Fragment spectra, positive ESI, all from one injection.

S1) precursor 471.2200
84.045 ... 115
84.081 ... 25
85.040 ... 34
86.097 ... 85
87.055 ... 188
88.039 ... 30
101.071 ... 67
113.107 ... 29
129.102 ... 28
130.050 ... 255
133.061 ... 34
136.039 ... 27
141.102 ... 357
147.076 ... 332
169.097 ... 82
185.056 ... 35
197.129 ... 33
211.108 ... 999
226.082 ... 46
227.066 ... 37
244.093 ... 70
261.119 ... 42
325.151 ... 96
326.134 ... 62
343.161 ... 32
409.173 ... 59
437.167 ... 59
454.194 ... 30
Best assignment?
Ion C19H31N6O8+, likely [M+H]+ of C19H30N6O8; structure open. RT = 0.8 min.
Peak assignments: 409.173 = C18H25N4O7+ loss of CH6N2O | 325.151 = C14H21N4O5+ | 261.119 = C9H17N4O5+ | 244.093 = C9H14N3O5+ | 226.082 = C9H12N3O4+ | 211.108 = C10H15N2O3+ | 169.097 = C8H13N2O2+ | 147.076 = C5H11N2O3+ | 141.102 = C7H13N2O+ | 130.050 = C5H8NO3+ | 101.071 = C4H9N2O+ | 87.055 = C3H7N2O+ | 86.097 = C5H12N+ | 84.045 = C4H6NO+

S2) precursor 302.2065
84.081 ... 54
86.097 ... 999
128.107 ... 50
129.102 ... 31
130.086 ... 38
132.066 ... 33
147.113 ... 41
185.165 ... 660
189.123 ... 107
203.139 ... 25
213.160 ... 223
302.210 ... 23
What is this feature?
Ion C14H28N3O4+, likely [M+H]+ of C14H27N3O4; structure open. RT = 0.8 min.
Peak assignments: 302.210 = C14H28N3O4+ precursor | 213.160 = C11H21N2O2+ loss of C3H7NO2 | 189.123 = C8H17N2O3+ | 185.165 = C10H21N2O+ | 147.113 = C6H15N2O2+ | 128.107 = C7H14NO+ | 86.097 = C5H12N+ | 84.081 = C5H10N+

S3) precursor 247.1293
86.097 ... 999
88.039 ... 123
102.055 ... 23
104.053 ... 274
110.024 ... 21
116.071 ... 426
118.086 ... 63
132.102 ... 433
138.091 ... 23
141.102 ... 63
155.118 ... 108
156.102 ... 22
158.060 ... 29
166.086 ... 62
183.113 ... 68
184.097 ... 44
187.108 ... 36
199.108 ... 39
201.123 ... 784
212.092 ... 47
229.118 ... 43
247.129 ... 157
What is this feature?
The ion is C10H19N2O5+. RT = 0.8 min.
Peak assignments: 247.129 = C10H19N2O5+ precursor | 229.118 = C10H17N2O4+ loss of H2O | 212.092 = C10H14NO4+ loss of H2O + NH3 | 201.123 = C9H17N2O3+ loss of CH2O2 | 184.097 = C9H14NO3+ loss of CH5NO2 | 183.113 = C9H15N2O2+ loss of CH2O2 + H2O | 166.086 = C9H12NO2+ loss of CH7NO3 | 155.118 = C8H15N2O+ loss of C2H4O4 | 141.102 = C7H13N2O+ | 132.102 = C6H14NO2+ | 118.086 = C5H12NO2+ | 116.071 = C5H10NO2+ | 88.039 = C3H6NO2+ | 86.097 = C5H12N+

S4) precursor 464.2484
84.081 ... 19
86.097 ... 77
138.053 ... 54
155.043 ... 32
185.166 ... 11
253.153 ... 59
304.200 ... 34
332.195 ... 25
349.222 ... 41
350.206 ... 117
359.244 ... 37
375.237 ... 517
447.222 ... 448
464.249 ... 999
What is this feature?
Ion C20H35N5NaO6+, likely [M+Na]+ of C20H35N5O6; structure open. RT = 0.8 min.
Ranked candidates for C20H35N5O6 [M+Na]+: 13% CC(C)CC(N)C(=O)NC(C(=O)N1CCCC1C(=O)NC(CC(N)=O)C(=O)O)C(C)C (in silico) | 3% CCC(C)C(N)C(=O)NC(C(=O)N1CCCC1C(=O)NC(CC(N)=O)C(=O)O)C(C)C (in silico) | 84% not listed
Peak assignments: 464.249 = C20H35N5NaO6+ precursor | 447.222 = C20H32N4NaO6+ loss of NH3 | 375.237 = C18H32N4NaO3+ loss of C2H3NO3 | 350.206 = C16H29N3NaO4+ | 332.195 = C16H27N3NaO3+ | 304.200 = C15H27N3NaO2+ | 253.153 = C11H19N5O2+• | 155.043 = C4H8N2NaO3+ | 138.053 = C5H9NNaO2+ | 86.097 = C5H12N+

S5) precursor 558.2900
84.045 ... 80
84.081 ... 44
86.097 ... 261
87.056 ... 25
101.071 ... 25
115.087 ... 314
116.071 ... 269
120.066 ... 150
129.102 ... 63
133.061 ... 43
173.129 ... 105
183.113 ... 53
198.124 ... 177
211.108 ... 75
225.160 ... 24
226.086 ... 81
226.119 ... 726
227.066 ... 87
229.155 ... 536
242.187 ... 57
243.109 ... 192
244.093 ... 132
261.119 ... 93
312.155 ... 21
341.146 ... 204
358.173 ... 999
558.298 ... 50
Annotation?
Ion C23H40N7O9+, likely [M+H]+ of C23H39N7O9; structure open. RT = 0.8 min.
Ranked candidates for C23H39N7O9 [M+H]+: 16% CC(C)CC(NC(=O)C(N)CO)C(=O)N1CCCC1C(=O)NC(CCC(N)=O)C(=O)NC(CC(N)=O)C(=O)O | 9% CCC(C)C(NC(=O)C(N)CO)C(=O)N1CCCC1C(=O)NC(CCC(N)=O)C(=O)NC(CC(N)=O)C(=O)O (in silico) | 75% not listed
Peak assignments: 358.173 = C14H24N5O6+ | 341.146 = C14H21N4O6+ | 261.119 = C9H17N4O5+ | 244.093 = C9H14N3O5+ | 243.109 = C9H15N4O4+ | 242.187 = C12H24N3O2+ | 229.155 = C11H21N2O3+ | 227.066 = C9H11N2O5+ | 226.119 = C10H16N3O3+ | 226.086 = C14H12NO2+ | 211.108 = C10H15N2O3+ | 198.124 = C9H16N3O2+ | 183.113 = C9H15N2O2+ | 173.129 = C8H17N2O2+ | 133.061 = C4H9N2O3+ | 129.102 = C6H13N2O+ | 120.066 = C4H10NO3+ | 116.071 = C5H10NO2+ | 115.087 = C5H11N2O+ | 86.097 = C5H12N+ | 84.081 = C5H10N+ | 84.045 = C4H6NO+

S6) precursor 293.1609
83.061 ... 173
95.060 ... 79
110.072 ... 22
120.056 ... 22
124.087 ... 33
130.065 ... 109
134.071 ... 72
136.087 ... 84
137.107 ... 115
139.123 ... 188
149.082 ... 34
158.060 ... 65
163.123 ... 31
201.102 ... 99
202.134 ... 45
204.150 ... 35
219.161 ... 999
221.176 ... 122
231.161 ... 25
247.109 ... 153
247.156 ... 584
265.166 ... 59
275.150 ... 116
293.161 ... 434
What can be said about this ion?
C14H21N4O3+ fits the precursor and fragments; [M+H]+ of C14H20N4O3. Structure not assigned. RT = 0.9 min.
Peak assignments: 293.161 = C14H21N4O3+ precursor | 275.150 = C14H19N4O2+ loss of H2O | 265.166 = C13H21N4O2+ loss of CO | 247.156 = C13H19N4O+ loss of CH2O2 | 247.109 = C13H15N2O3+ loss of CH6N2 | 221.176 = C12H21N4+ loss of C2O3 | 219.161 = C12H19N4+ loss of C2H2O3 | 202.134 = C12H16N3+ loss of C2H5NO3 | 201.102 = C12H13N2O+ loss of C2H8N2O2 | 158.060 = C10H8NO+ | 139.123 = C8H15N2+ | 137.107 = C8H13N2+ | 136.087 = C7H10N3+ | 134.071 = C7H8N3+ | 130.065 = C9H8N+ | 95.060 = C5H7N2+ | 83.061 = C4H7N2+

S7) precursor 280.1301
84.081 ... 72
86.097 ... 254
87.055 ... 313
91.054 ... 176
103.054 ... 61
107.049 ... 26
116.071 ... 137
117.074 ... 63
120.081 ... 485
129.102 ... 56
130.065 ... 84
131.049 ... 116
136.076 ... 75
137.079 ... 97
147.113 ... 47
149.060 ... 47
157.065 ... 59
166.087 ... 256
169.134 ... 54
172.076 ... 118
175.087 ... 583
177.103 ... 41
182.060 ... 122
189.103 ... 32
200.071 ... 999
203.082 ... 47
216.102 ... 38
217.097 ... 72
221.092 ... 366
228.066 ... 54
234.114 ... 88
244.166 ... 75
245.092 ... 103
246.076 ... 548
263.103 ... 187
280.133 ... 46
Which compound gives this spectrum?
Putatively asparaginyl-phenylalanine (C13H17N3O4, [M+H]+): OC(=O)C(Cc1ccccc1)NC(=O)C(N)CC(N)=O. RT = 0.9 min.
Peak assignments: 263.103 = C13H15N2O4+ loss of NH3 | 245.092 = C13H13N2O3+ loss of H2O + NH3 | 221.092 = C11H13N2O3+ (piece *C(N)C(=O)NC(Cc1ccccc1)C(=O)O) | 217.097 = C12H13N2O2+ loss of CH5NO2 | 203.082 = C11H11N2O2+ loss of C2H7NO2 | 200.071 = C12H10NO2+ loss of CH8N2O2 | 189.103 = C11H13N2O+ loss of C2H5NO3 | 182.060 = C12H8NO+ loss of CH10N2O3 | 177.103 = C10H13N2O+ | 175.087 = C10H11N2O+ | 172.076 = C11H10NO+ | 166.087 = C9H12NO2+ (piece *NC(Cc1ccccc1)C(=O)O) | 157.065 = C11H9O+ | 149.060 = C9H9O2+ (piece *C(Cc1ccccc1)C(=O)O) | 131.049 = C9H7O+ | 130.065 = C9H8N+ | 120.081 = C8H10N+ phenylalanine immonium | 107.049 = C7H7O+ | 103.054 = C8H7+ | 91.054 = C7H7+ benzyl/tropylium | 87.055 = C3H7N2O+ | 86.097 = C5H12N+ | 84.081 = C5H10N+

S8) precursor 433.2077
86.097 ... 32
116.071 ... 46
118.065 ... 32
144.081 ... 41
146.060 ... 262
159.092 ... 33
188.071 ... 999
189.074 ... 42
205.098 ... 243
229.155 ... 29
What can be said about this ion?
Ion C21H29N4O6+, likely [M+H]+ of C21H28N4O6; structure open. RT = 1.0 min.
Peak assignments: 205.098 = C11H13N2O2+ | 188.071 = C11H10NO2+ | 146.060 = C9H8NO+ | 144.081 = C10H10N+ | 116.071 = C5H10NO2+

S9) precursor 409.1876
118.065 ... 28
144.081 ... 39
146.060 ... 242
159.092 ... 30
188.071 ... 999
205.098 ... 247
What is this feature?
The ion is C22H25N4O4+. RT = 1.0 min.
Ranked candidates for C11H12N2O2 [2M+H]+: 30% Tryptophan, NC(Cc1c[nH]c2ccccc12)C(=O)O | 70% not listed
Peak assignments: 205.098 = C11H13N2O2+ | 188.071 = C11H10NO2+ | 146.060 = C9H8NO+

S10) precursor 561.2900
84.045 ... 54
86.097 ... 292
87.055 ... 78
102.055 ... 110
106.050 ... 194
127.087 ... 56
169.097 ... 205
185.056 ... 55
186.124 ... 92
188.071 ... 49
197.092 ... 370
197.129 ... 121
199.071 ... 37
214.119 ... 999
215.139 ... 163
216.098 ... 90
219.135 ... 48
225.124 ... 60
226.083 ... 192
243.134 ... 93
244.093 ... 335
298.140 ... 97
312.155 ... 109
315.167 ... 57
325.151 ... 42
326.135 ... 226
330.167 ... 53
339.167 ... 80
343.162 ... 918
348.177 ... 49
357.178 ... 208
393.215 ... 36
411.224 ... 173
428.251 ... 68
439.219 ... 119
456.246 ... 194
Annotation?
Ion C23H41N6O10+, likely [M+H]+ of C23H40N6O10; structure open. Likely class: Carboxylic acids and derivatives. RT = 1.0 min.
Ranked candidates for C23H40N6O10 [M+H]+: 15% CCC(C)C(NC(=O)C(CCC(=O)O)NC(=O)C(CC(N)=O)NC(=O)C(N)C(C)C)C(=O)NC(CO)C(=O)O (in silico) | 85% not listed
Peak assignments: 456.246 = C20H34N5O7+ | 439.219 = C20H31N4O7+ | 428.251 = C19H34N5O6+ | 411.224 = C19H31N4O6+ | 357.178 = C15H25N4O6+ | 348.177 = C14H26N3O7+ | 343.162 = C14H23N4O6+ | 339.167 = C15H23N4O5+ | 330.167 = C14H24N3O6+ | 326.135 = C14H20N3O6+ | 325.151 = C14H21N4O5+ | 315.167 = C13H23N4O5+ | 312.155 = C14H22N3O5+ | 298.140 = C13H20N3O5+ | 244.093 = C9H14N3O5+ | 243.134 = C11H19N2O4+ | 226.083 = C9H12N3O4+ | 225.124 = C11H17N2O3+ | 216.098 = C8H14N3O4+ | 215.139 = C10H19N2O3+ | 214.119 = C9H16N3O3+ | 197.129 = C10H17N2O2+ | 197.092 = C9H13N2O3+ | 188.071 = C11H10NO2+ | 186.124 = C8H16N3O2+ | 185.056 = C7H9N2O4+ | 169.097 = C8H13N2O2+ | 127.087 = C6H11N2O+ | 106.050 = C3H8NO3+ | 102.055 = C4H8NO2+ | 87.055 = C3H7N2O+ | 86.097 = C5H12N+ | 84.045 = C4H6NO+

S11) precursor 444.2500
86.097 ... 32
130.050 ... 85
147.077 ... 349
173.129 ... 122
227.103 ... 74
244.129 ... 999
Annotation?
Formula only (level 4): C24H33N3O5, [M+H]+. RT = 1.1 min.
Peak assignments: 244.129 = C10H18N3O4+ | 227.103 = C10H15N2O4+ | 173.129 = C8H17N2O2+ | 147.077 = C5H11N2O3+ | 130.050 = C5H8NO3+

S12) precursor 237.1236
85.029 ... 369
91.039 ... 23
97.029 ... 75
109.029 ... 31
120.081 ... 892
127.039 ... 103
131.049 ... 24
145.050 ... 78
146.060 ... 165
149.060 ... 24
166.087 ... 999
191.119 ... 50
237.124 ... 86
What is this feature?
Ion C12H17N2O3+, likely [M+H]+ of C12H16N2O3; structure open. Likely class: Carboxylic acids and derivatives. RT = 1.1 min.
Ranked candidates for C12H16N2O3 [M+H]+: 29% Ala-phe, CC(N)C(=O)NC(Cc1ccccc1)C(=O)O | 71% not listed
Peak assignments: 237.124 = C12H17N2O3+ precursor | 166.087 = C9H12NO2+ loss of C3H5NO | 146.060 = C9H8NO+ loss of C3H9NO2 | 127.039 = C6H7O3+ | 120.081 = C8H10N+ | 97.029 = C5H5O2+ | 85.029 = C4H5O2+

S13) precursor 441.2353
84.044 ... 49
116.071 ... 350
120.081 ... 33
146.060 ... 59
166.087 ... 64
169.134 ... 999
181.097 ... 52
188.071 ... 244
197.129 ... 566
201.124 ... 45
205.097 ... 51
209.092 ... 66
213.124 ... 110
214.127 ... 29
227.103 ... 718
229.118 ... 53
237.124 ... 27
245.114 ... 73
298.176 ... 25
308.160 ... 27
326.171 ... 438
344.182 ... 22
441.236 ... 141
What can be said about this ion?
Ion C20H33N4O7+, likely [M+H]+ of C20H32N4O7; structure open. RT = 1.1 min.
Ranked candidates for C20H32N4O7 [M+H]+: 22% CC(C)C(NC(=O)C1CCCN1)C(=O)NC(CCC(=O)O)C(=O)N1CCCC1C(=O)O (in silico) | 78% not listed
Peak assignments: 441.236 = C20H33N4O7+ precursor | 326.171 = C15H24N3O5+ | 245.114 = C10H17N2O5+ | 229.118 = C10H17N2O4+ | 227.103 = C10H15N2O4+ | 213.124 = C10H17N2O3+ | 209.092 = C10H13N2O3+ | 205.097 = C11H13N2O2+ | 201.124 = C9H17N2O3+ | 197.129 = C10H17N2O2+ | 188.071 = C11H10NO2+ | 181.097 = C9H13N2O2+ | 169.134 = C9H17N2O+ | 166.087 = C9H12NO2+ | 146.060 = C9H8NO+ | 116.071 = C5H10NO2+ | 84.044 = C4H6NO+

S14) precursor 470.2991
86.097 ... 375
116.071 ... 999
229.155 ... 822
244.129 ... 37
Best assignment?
The ion is C22H40N5O6+. RT = 1.1 min.
Peak assignments: 229.155 = C11H21N2O3+ | 116.071 = C5H10NO2+ | 86.097 = C5H12N+

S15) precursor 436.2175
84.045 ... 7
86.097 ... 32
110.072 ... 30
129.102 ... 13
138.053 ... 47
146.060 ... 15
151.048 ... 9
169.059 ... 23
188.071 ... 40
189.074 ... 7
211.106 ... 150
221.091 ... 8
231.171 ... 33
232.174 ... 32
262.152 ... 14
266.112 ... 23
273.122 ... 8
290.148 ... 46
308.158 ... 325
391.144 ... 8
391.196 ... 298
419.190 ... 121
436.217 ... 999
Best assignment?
Ion C18H31N5NaO6+, likely [M+Na]+ of C18H31N5O6; structure open. RT = 1.2 min.
Ranked candidates for C18H31N5O6 [M+Na]+: 7% CC(C)CC(N)C(=O)NCC(=O)N1CCCC1C(=O)NC(CCC(N)=O)C(=O)O (in silico) | 3% CCC(C)C(N)C(=O)NCC(=O)N1CCCC1C(=O)NC(CCC(N)=O)C(=O)O (in silico) | 90% not listed
Peak assignments: 436.217 = C18H31N5NaO6+ precursor | 419.190 = C18H28N4NaO6+ loss of NH3 | 391.196 = C17H28N4NaO5+ loss of CH3NO | 308.158 = C13H23N3NaO4+ | 290.148 = C13H21N3NaO3+ | 262.152 = C12H21N3NaO2+ | 231.171 = C11H23N2O3+ | 211.106 = C8H16N2NaO3+ | 188.071 = C11H10NO2+ | 169.059 = C5H10N2NaO3+ | 146.060 = C9H8NO+ | 138.053 = C5H9NNaO2+ | 129.102 = C6H13N2O+ | 110.072 = C5H8N3+ | 86.097 = C5H12N+

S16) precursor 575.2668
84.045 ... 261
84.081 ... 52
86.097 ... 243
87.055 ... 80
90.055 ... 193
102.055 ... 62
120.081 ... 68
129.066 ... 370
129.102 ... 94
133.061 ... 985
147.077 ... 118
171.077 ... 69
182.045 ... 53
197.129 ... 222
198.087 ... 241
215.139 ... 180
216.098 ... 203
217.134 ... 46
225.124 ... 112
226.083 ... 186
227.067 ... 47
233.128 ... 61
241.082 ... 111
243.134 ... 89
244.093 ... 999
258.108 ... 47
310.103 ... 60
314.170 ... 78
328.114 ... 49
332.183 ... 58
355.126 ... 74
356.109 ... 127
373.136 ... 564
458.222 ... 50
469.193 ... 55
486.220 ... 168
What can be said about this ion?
Ion C23H39N6O11+, likely [M+H]+ of C23H38N6O11; structure open. RT = 1.2 min.
Peak assignments: 486.220 = C20H32N5O9+ loss of C3H7NO2 | 469.193 = C20H29N4O9+ | 373.136 = C14H21N4O8+ | 356.109 = C14H18N3O8+ | 355.126 = C14H19N4O7+ | 328.114 = C13H18N3O7+ | 310.103 = C13H16N3O6+ | 244.093 = C9H14N3O5+ | 243.134 = C11H19N2O4+ | 241.082 = C10H13N2O5+ | 233.128 = C13H17N2O2+ | 226.083 = C9H12N3O4+ | 225.124 = C11H17N2O3+ | 217.134 = C13H17N2O+ | 216.098 = C8H14N3O4+ | 215.139 = C10H19N2O3+ | 198.087 = C8H12N3O3+ | 197.129 = C10H17N2O2+ | 182.045 = C8H8NO4+ | 171.077 = C7H11N2O3+ | 147.077 = C5H11N2O3+ | 133.061 = C4H9N2O3+ | 129.102 = C6H13N2O+ | 129.066 = C5H9N2O2+ | 120.081 = C8H10N+ | 102.055 = C4H8NO2+ | 90.055 = C3H8NO2+ | 87.055 = C3H7N2O+ | 86.097 = C5H12N+ | 84.081 = C5H10N+ | 84.045 = C4H6NO+

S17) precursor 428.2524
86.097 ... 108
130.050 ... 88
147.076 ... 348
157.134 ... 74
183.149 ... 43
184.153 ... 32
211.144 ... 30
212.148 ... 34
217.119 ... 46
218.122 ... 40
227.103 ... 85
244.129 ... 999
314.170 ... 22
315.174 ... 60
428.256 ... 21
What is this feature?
Ion C19H34N5O6+, likely [M+H]+ of C19H33N5O6; structure open. Likely class: Polypeptides. RT = 1.2 min.
Ranked candidates for C19H33N5O6 [M+H]+: 14% CCC(C)C(NC(=O)C(C)N)C(=O)N1CCCC1C(=O)NC(CCC(N)=O)C(=O)O (in silico) | 9% CC(C)CC(NC(=O)C(C)N)C(=O)N1CCCC1C(=O)NC(CCC(N)=O)C(=O)O (in silico) | 77% not listed
Peak assignments: 244.129 = C10H18N3O4+ | 227.103 = C10H15N2O4+ | 217.119 = C9H17N2O4+ | 183.149 = C10H19N2O+ | 157.134 = C8H17N2O+ | 147.076 = C5H11N2O3+ | 130.050 = C5H8NO3+ | 86.097 = C5H12N+

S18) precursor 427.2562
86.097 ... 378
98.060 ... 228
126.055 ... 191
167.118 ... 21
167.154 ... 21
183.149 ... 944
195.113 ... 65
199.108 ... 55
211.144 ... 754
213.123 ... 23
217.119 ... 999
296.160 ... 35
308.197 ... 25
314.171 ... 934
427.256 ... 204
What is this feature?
Ion C20H35N4O6+, likely [M+H]+ of C20H34N4O6; structure open. Likely class: Polypeptides. RT = 1.3 min.
Ranked candidates for C20H34N4O6 [M+H]+: 12% CC(C)CC(N)C(=O)N1CCCC1C(=O)N1CCCC1C(=O)NC(C(=O)O)C(C)O (in silico) | 8% CCC(C)C(N)C(=O)N1CCCC1C(=O)N1CCCC1C(=O)NC(C(=O)O)C(C)O (in silico) | 80% not listed
Peak assignments: 427.256 = C20H35N4O6+ precursor | 314.171 = C14H24N3O5+ | 217.119 = C9H17N2O4+ | 211.144 = C11H19N2O2+ | 199.108 = C9H15N2O3+ | 195.113 = C10H15N2O2+ | 183.149 = C10H19N2O+ | 126.055 = C6H8NO2+ | 98.060 = C5H8NO+ | 86.097 = C5H12N+

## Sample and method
Sample origin: Bacillus cereus
Mass spectrometer: Q Exactive
Preparation in this study: Solid LB culture, 48 h; LC-MS/MS on a Q Exactive.
Strain: AH187
Time: 48 h
Genotype: cesD mutant
Medium: LB agar
Data set: Baccereus
Tags: Bacillus cereus mutants
